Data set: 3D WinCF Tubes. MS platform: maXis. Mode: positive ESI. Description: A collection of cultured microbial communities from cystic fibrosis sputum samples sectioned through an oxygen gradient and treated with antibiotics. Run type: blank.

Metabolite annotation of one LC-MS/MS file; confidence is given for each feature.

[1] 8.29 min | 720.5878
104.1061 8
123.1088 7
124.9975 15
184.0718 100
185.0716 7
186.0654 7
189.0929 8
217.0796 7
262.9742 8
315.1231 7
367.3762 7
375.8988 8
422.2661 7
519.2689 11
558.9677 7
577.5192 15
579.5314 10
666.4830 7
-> ether phosphatidylcholine; PC O-32:0; C40H82NO7P; [M+H]+. Only the total of carbons and double bonds is known.
Peaks:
  m/z 104.1061 C5H14NO+
  m/z 422.2661 C20H41NO6P+
  m/z 577.5192 C37H69O4+
  m/z 579.5314 C37H71O4+

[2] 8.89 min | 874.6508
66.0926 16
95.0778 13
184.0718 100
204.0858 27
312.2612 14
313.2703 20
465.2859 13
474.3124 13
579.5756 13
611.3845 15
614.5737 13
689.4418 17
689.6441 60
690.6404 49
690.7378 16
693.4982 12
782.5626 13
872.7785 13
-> Lipid: PS 42:1 (C48H92NO10P, [M+H]+).
Peaks:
  m/z 204.0858 C8H14NO5+
  m/z 313.2703 C19H37O3+
  m/z 611.3845 C30H60O10P+
  m/z 689.4418 C36H66O10P+
  m/z 689.6441 C45H85O4+
  m/z 690.6404 C44H84NO4+
  m/z 693.4982 C37H74O9P+

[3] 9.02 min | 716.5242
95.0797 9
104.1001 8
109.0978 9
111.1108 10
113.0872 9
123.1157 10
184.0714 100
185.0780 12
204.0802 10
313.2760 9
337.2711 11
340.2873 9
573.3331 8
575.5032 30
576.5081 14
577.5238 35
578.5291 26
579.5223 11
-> Ion formula C39H75NO8P+; adduct and structure open. (p = 0.95).
Peaks:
  m/z 123.1157 C9H15+
  m/z 204.0802 C15H10N+
  m/z 337.2711 C21H37O3+
  m/z 575.5032 C37H67O4+

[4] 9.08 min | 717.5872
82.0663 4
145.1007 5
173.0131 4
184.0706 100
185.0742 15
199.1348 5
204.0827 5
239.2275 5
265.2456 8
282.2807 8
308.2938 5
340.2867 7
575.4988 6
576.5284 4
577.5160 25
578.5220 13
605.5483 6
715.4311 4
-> sphingomyelin; SM 35:1;O2; C40H81N2O6P; [M+H]+. Sum composition; the individual chains are not resolved.
Peaks:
  m/z 145.1007 C11H13+
  m/z 308.2938 C20H38NO+
  m/z 578.5220 C33H73NO4P+
